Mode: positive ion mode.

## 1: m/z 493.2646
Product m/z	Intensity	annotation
215.1281	999	C11H19O4+
259.1543	212	C13H23O5+
475.2552	111	C23H39O10+ (H2O lost)
97.1013	81	C7H13+
111.0441	77	C6H7O2+
99.0438	68	C5H7O2+
125.0955	63	C8H13O+
87.0443	49	C4H7O2+
303.1792	44
Annotation?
C23H41O11+ fits the precursor and fragments; [M+H]+ of C23H40O11. Structure not assigned. RT = 381 s

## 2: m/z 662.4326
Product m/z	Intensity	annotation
187.1330	999	C10H19O3+
169.1225	349	C10H17O2+
89.0598	280	C4H9O2+
133.0860	197	C6H13O3+
177.1121	55	C8H17O4+
97.1014	50	C7H13+
125.0962	42	C8H13O+
Annotation?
Ion C30H64NO14+, likely [M+NH4]+ of C30H60O14; structure open. Likely class: Fatty Acyls. Estimated probability 0.99. RT = 384 s.
Possible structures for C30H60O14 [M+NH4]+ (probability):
- 16% O=C(CCCCCCCO)OCCOCCOCCOCCOCCOCCOCCOCCOCCOCCOCCO (in silico)
- 84% none of these

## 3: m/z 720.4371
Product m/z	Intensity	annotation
201.1123	999	C10H17O4+
89.0598	277	C4H9O2+
245.1382	196	C12H21O5+
133.0858	165	C6H13O3+
289.1642	163	C14H25O6+
83.0858	77	C6H11+
183.1020	70	C10H15O3+
333.1910	69	C16H29O7+
177.1126	41	C8H17O4+
111.0806	40	C7H11O+
Best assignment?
Ion C32H66NO16+, likely [M+NH4]+ of C32H62O16; structure open. Estimated probability 0.91. RT = 385 s.
Possible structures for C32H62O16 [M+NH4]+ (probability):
- 8% O=C(CCCCCCC(=O)OCCOCCOCCOCCOCCOCCO)OCCOCCOCCOCCOCCOCCO (in silico)
- 8% O=C(O)CCCCCCC(=O)OCCOCCOCCOCCOCCOCCOCCOCCOCCOCCOCCOCCO (in silico)
- 84% none of these

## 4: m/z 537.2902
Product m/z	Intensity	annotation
215.1280	999	C11H19O4+
259.1537	161	C13H23O5+
303.1796	107	C15H27O6+
99.0441	83	C5H7O2+
125.0963	80	C8H13O+
97.1013	64	C7H13+
111.0441	57	C6H7O2+
87.0441	55	C4H7O2+
519.2787	48	C25H43O11+ (H2O lost)
197.1171	42	C11H17O3+
What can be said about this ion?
Ion formula probably C25H45O12+. This ion alone may not settle the call. Estimated probability 0.74. RT = 388 s

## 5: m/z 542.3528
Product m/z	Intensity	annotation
215.1281	999	C11H19O4+
259.1538	167	C13H23O5+
479.2852	165	C23H43O10+ (C2H9NO lost)
303.1797	153
542.3538	125	C25H52NO11+ precursor
89.0598	91	C4H9O2+
133.0859	74	C6H13O3+
347.2072	72
391.2331	45
Identity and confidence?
Ion C25H52NO11+, likely [M+NH4]+ of C25H48O11; structure open. Estimated probability 0.94. RT = 392 s

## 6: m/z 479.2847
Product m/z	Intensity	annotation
215.1280	999	C11H19O4+
259.1540	437	C13H23O5+
125.0962	231	C8H13O+
89.0599	203	C4H9O2+
303.1798	200	C15H27O6+
97.1013	155	C7H13+
197.1173	75	C11H17O3+
99.0441	57	C5H7O2+
347.2075	47	C17H31O7+
106.8640	43
Annotation?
Ion formula probably C23H43O10+. Estimated probability 0.89. Possibly an in-source product of scan 5. RT = 393 s

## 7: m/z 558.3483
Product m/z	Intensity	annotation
215.1279	999	C11H19O4+
259.1537	140	C13H23O5+
89.0597	129	C4H9O2+
303.1795	101	C15H27O6+
133.0859	70	C6H13O3+
125.0961	58	C8H13O+
523.3110	52	C25H47O11+ (H2O + NH3 lost)
97.1012	52	C7H13+
347.2066	47
Which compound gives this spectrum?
Ion C25H52NO12+, likely [M+NH4]+ of C25H48O12; structure open. Estimated probability 1.00. RT = 397 s.
Possible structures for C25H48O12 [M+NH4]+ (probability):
- 13% O=C(O)CCCCCCCC(=O)OCCOCCOCCOCCOCCOCCOCCOCCO (in silico)
- 9% O=C(CCCCCCCC(=O)OCCOCCOCCOCCO)OCCOCCOCCOCCO (in silico)
- 78% none of these

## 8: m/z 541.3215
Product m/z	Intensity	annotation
215.1280	999	C11H19O4+
259.1538	149	C13H23O5+
89.0598	123	C4H9O2+
303.1797	96	C15H27O6+
133.0859	66	C6H13O3+
97.1012	62	C7H13+
125.0962	62	C8H13O+
What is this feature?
Ion C25H49O12+, likely [M+H]+ of C25H48O12; structure open. Estimated probability 0.97. RT = 398 s.
Possible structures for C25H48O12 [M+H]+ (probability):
- 9% O=C(CCCCCCCC(=O)OCCOCCOCCOCCO)OCCOCCOCCOCCO (in silico)
- 7% O=C(O)CCCCCCCC(=O)OCCOCCOCCOCCOCCOCCOCCOCCO (in silico)
- 84% none of these

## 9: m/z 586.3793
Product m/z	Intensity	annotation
215.1280	999	C11H19O4+
259.1539	189	C13H23O5+
303.1796	164	C15H27O6+
523.3118	128	C25H47O11+ (C2H9NO lost)
586.3803	121	C27H56NO12+ precursor
89.0598	104	C4H9O2+
133.0862	86	C6H13O3+
347.2061	81
391.2339	42
Which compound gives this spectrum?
Ion C27H56NO12+, likely [M+NH4]+ of C27H52O12; structure open. Estimated probability 0.96. RT = 398 s

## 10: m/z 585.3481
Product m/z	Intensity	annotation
215.1280	999	C11H19O4+
89.0597	155	C4H9O2+
259.1538	149	C13H23O5+
303.1796	103	C15H27O6+
133.0859	85	C6H13O3+
125.0961	68	C8H13O+
97.1012	60	C7H13+
Identity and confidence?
Ion C27H53O13+, likely [M+H]+ of C27H52O13; structure open. Estimated probability 0.94. RT = 402 s.
Possible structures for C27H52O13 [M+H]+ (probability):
- 9% O=C(O)CCCCCCCC(=O)OCCOCCOCCOCCOCCOCCOCCOCCOCCO (in silico)
- 8% O=C(CCCCCCCC(=O)OCCOCCOCCOCCOCCO)OCCOCCOCCOCCO (in silico)
- 83% none of these

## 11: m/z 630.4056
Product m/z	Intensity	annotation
215.1281	999	C11H19O4+
259.1538	195	C13H23O5+
303.1798	175	C15H27O6+
89.0598	159	C4H9O2+
630.4069	123	C29H60NO13+ precursor
133.0859	108	C6H13O3+
567.3391	84	C27H51O12+ (C2H9NO lost)
347.2070	76
What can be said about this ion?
Ion C29H60NO13+, likely [M+NH4]+ of C29H56O13; structure open. Estimated probability 0.96. RT = 403 s

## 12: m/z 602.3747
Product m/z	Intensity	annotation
215.1280	999	C11H19O4+
89.0598	159	C4H9O2+
259.1538	151	C13H23O5+
303.1797	129	C15H27O6+
133.0859	99	C6H13O3+
125.0961	57	C8H13O+
347.2067	50
97.1012	47	C7H13+
567.3375	40	C27H51O12+ (H2O + NH3 lost)
What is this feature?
Ion C27H56NO13+, likely [M+NH4]+ of C27H52O13; structure open. Estimated probability 0.98. RT = 404 s.
Possible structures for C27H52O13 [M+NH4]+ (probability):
- 15% O=C(O)CCCCCCCC(=O)OCCOCCOCCOCCOCCOCCOCCOCCOCCO (in silico)
- 7% O=C(CCCCCCCC(=O)OCCOCCOCCOCCOCCO)OCCOCCOCCOCCO (in silico)
- 78% none of these

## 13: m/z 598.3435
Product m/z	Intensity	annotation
215.1280	999	C11H19O4+
563.3057	231	C27H47O12+ (H2O + NH3 lost)
259.1534	173	C13H23O5+
111.0443	165	C6H7O2+
83.0490	90	C5H7O+
87.0441	83	C4H7O2+
303.1797	77	C15H27O6+
89.0598	73	C4H9O2+
125.0961	54	C8H13O+
99.0440	52	C5H7O2+
519.2816	50	C25H43O11+ (C2H9NO2 lost)
133.0857	47	C6H13O3+
97.1011	47	C7H13+
431.2274	46
What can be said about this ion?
Ion C27H52NO13+, likely [M+NH4]+ of C27H48O13; structure open. Estimated probability 0.96. RT = 406 s

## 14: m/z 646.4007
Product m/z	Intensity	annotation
215.1279	999	C11H19O4+
89.0597	195	C4H9O2+
259.1537	164	C13H23O5+
133.0859	115	C6H13O3+
303.1795	111	C15H27O6+
125.0961	64	C8H13O+
97.1012	58	C7H13+
347.2065	50	C17H31O7+
Which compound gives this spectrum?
Ion C29H60NO14+, likely [M+NH4]+ of C29H56O14; structure open. Estimated probability 0.99. RT = 406 s.
Possible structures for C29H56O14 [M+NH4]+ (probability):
- 16% O=C(O)CCCCCCCC(=O)OCCOCCOCCOCCOCCOCCOCCOCCOCCOCCO (in silico)
- 84% none of these

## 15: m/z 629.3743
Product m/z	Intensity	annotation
215.1281	999	C11H19O4+
89.0598	195	C4H9O2+
259.1539	150	C13H23O5+
303.1797	94	C15H27O6+
133.0860	93	C6H13O3+
125.0961	82	C8H13O+
97.1012	74	C7H13+
Best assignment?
Ion formula C29H57O14+; adduct and structure open. Estimated probability 0.95. RT = 407 s

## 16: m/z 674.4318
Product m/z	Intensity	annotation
215.1281	999	C11H19O4+
89.0597	215	C4H9O2+
259.1537	186	C13H23O5+
303.1796	177	C15H27O6+
133.0860	140	C6H13O3+
674.4406	127	C31H64NO14+ precursor
347.2064	91	C17H31O7+
611.3648	67	C29H55O13+ (C2H9NO lost)
177.1118	40	C8H17O4+
Which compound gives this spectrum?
Ion C31H64NO14+, likely [M+NH4]+ of C31H60O14; structure open. Estimated probability 0.95. RT = 407 s

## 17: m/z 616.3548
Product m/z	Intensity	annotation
215.1282	999	C11H19O4+
259.1541	132	C13H23O5+
103.0391	110	C4H7O3+
303.1798	78	C15H27O6+
89.0598	75	C4H9O2+
133.0860	52	C6H13O3+
125.0963	49	C8H13O+
Which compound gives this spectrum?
Ion C27H54NO14+, likely [M+NH4]+ of C27H50O14; structure open. Likely class: Carboxylic acids and derivatives. Estimated probability 0.99. RT = 409 s

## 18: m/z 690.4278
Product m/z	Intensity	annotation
215.1282	999	C11H19O4+
89.0598	219	C4H9O2+
259.1540	179	C13H23O5+
133.0860	144	C6H13O3+
303.1799	130	C15H27O6+
347.2071	58	C17H31O7+
125.0962	54	C8H13O+
97.1013	53	C7H13+
Best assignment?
Ion C31H64NO15+, likely [M+NH4]+ of C31H60O15; structure open. Estimated probability 0.98. RT = 412 s.
Possible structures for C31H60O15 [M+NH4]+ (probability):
- 20% O=C(O)CCCCCCCC(=O)OCCOCCOCCOCCOCCOCCOCCOCCOCCOCCOCCO (in silico)
- 80% none of these

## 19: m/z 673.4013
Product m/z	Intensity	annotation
215.1282	999	C11H19O4+
89.0597	224	C4H9O2+
259.1528	146
303.1796	131	C15H27O6+
133.0860	111	C6H13O3+
125.0963	76	C8H13O+
97.1012	76	C7H13+
What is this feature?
Ion formula C31H61O15+; adduct and structure open. Estimated probability 0.97. RT = 413 s

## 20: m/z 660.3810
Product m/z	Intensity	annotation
215.1281	999	C11H19O4+
259.1538	154	C13H23O5+
103.0390	134	C4H7O3+
89.0598	123	C4H9O2+
303.1797	81	C15H27O6+
133.0861	71	C6H13O3+
125.0963	65	C8H13O+
87.0443	45	C4H7O2+
What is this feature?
Ion C29H58NO15+, likely [M+NH4]+ of C29H54O15; structure open. Likely class: Carboxylic acids and derivatives. Estimated probability 0.99. RT = 413 s.
Possible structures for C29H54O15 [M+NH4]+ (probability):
- 22% O=C(O)CCCCCCCC(=O)OCCOCCOCCOCCOCCOCCOCCOCCOCCOCC(=O)O (in silico)
- 78% none of these

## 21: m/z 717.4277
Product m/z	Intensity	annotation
215.1282	999	C11H19O4+
89.0598	243	C4H9O2+
259.1540	179	C13H23O5+
133.0861	110	C6H13O3+
303.1804	104	C15H27O6+
125.0963	75	C8H13O+
97.1011	53	C7H13+
What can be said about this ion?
Ion formula C33H65O16+; adduct and structure open. Estimated probability 0.96. RT = 415 s

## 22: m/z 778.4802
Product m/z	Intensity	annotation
215.1282	999	C11H19O4+
89.0598	268	C4H9O2+
259.1540	168	C13H23O5+
133.0860	155	C6H13O3+
303.1799	115	C15H27O6+
125.0962	73	C8H13O+
97.1013	62	C7H13+
347.2072	46	C17H31O7+
87.0442	42	C4H7O2+
Best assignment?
Ion C35H72NO17+, likely [M+NH4]+ of C35H68O17; structure open. Estimated probability 0.99. RT = 418 s.
Possible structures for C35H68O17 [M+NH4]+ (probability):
- 22% O=C(O)CCCCCCCC(=O)OCCOCCOCCOCCOCCOCCOCCOCCOCCOCCOCCOCCOCCO (in silico)
- 78% none of these

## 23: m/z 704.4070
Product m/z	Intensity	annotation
215.1283	999	C11H19O4+
89.0598	153	C4H9O2+
259.1541	142	C13H23O5+
103.0392	132	C4H7O3+
133.0861	100	C6H13O3+
303.1799	92	C15H27O6+
125.0965	68	C8H13O+
87.0442	42	C4H7O2+
Annotation?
Ion C31H62NO16+, likely [M+NH4]+ of C31H58O16; structure open. Likely class: Carboxylic acids and derivatives. Estimated probability 0.95. RT = 418 s.
Possible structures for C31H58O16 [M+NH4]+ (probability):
- 22% O=C(O)CCCCCCCC(=O)OCCOCCOCCOCCOCCOCCOCCOCCOCCOCCOCC(=O)O (in silico)
- 78% none of these

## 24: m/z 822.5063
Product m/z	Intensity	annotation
215.1282	999	C11H19O4+
89.0598	286	C4H9O2+
259.1538	199	C13H23O5+
133.0860	150	C6H13O3+
303.1803	82	C15H27O6+
125.0962	69	C8H13O+
97.1014	57	C7H13+
87.0442	56	C4H7O2+
241.1434	54	C13H21O4+
177.1121	44	C8H17O4+
What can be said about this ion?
Ion C37H76NO18+, likely [M+NH4]+ of C37H72O18; structure open. Estimated probability 0.95. RT = 421 s.
Possible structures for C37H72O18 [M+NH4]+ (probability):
- 17% O=C(O)CCCCCCCC(=O)OCCOCCOCCOCCOCCOCCOCCOCCOCCOCCOCCOCCOCCOCCO (in silico)
- 83% none of these

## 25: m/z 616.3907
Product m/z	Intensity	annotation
229.1435	999	C12H21O4+
89.0598	170	C4H9O2+
273.1693	124	C14H25O5+
133.0859	103	C6H13O3+
317.1957	90	C16H29O6+
139.1117	49	C9H15O+
121.1011	47	C9H13+
361.2223	41
Which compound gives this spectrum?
Ion C28H58NO13+, likely [M+NH4]+ of C28H54O13; structure open. Estimated probability 0.98. RT = 435 s.
Possible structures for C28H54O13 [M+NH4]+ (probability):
- 9% O=C(CCCCCCCCC(=O)OCCOCCOCCOCCOCCO)OCCOCCOCCOCCO (in silico)
- 7% O=C(O)CCCCCCCCC(=O)OCCOCCOCCOCCOCCOCCOCCOCCOCCO (in silico)
- 84% none of these

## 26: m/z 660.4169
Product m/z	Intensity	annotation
229.1435	999	C12H21O4+
89.0597	204	C4H9O2+
273.1692	139	C14H25O5+
133.0859	110	C6H13O3+
317.1955	97	C16H29O6+
139.1117	59	C9H15O+
121.1012	44	C9H13+
Annotation?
Ion C30H62NO14+, likely [M+NH4]+ of C30H58O14; structure open. Estimated probability 0.99. RT = 439 s.
Possible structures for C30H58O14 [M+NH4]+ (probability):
- 11% O=C(CCCCCCCCC(=O)OCCOCCOCCOCCOCCO)OCCOCCOCCOCCOCCO (in silico)
- 5% O=C(O)CCCCCCCCC(=O)OCCOCCOCCOCCOCCOCCOCCOCCOCCOCCO (in silico)
- 84% none of these

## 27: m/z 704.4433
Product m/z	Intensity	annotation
229.1436	999	C12H21O4+
89.0597	227	C4H9O2+
273.1693	144	C14H25O5+
133.0860	128	C6H13O3+
317.1960	96	C16H29O6+
704.4399	79	C32H66NO15+ precursor
139.1119	46	C9H15O+
121.1011	42	C9H13+
What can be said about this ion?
Ion C32H66NO15+, likely [M+NH4]+ of C32H62O15; structure open. Estimated probability 0.94. RT = 442 s.
Possible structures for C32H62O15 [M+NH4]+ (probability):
- 12% O=C(O)CCCCCCCCC(=O)OCCOCCOCCOCCOCCOCCOCCOCCOCCOCCOCCO (in silico)
- 4% O=C(CCCCCCCCC(=O)OCCOCCOCCOCCOCCOCCO)OCCOCCOCCOCCOCCO (in silico)
- 84% none of these

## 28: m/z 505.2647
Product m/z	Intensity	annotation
111.0441	999	C6H7O2+
189.1122	647	C9H17O4+
125.0962	551	C8H13O+
97.1012	376	C7H13+
469.2429	301	C24H37O9+ (2 H2O lost)
299.1481	239	C15H23O6+
317.1589	154	C15H25O7+
83.0493	131	C5H7O+
171.1017	128	C9H15O3+
81.0337	119	C5H5O+
129.0545	118	C6H9O3+
107.0853	107	C8H11+
83.0857	98	C6H11+
153.0918	97	C9H13O2+
447.3479	57
135.0804	57	C9H11O+
263.1276	55	C15H19O4+
81.0700	47	C6H9+
Identity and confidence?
Ion formula C24H41O11+; adduct and structure open. Estimated probability 0.99. RT = 444 s

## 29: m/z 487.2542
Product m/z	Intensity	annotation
111.0441	999	C6H7O2+
125.0962	577	C8H13O+
189.1123	523	C9H17O4+
97.1012	506	C7H13+
469.2426	203	C24H37O9+ (H2O lost)
299.1485	173	C15H23O6+
263.1279	157	C15H19O4+
83.0857	130	C6H11+
83.0494	120	C5H7O+
107.0856	99	C8H11+
171.1017	98	C9H15O3+
135.0806	75	C9H11O+
153.0908	73	C9H13O2+
447.3477	73
143.1067	64	C8H15O2+
79.0544	58	C6H7+
81.0700	45	C6H9+
Identity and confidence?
Ion formula probably C24H39O10+. Estimated probability 0.56. RT = 458 s

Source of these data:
Source given for the study: environmental samples
Mass spectrometer: Q Exactive
Method: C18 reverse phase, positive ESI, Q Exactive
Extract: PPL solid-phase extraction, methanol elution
Material: seawater dissolved organic matter
Project: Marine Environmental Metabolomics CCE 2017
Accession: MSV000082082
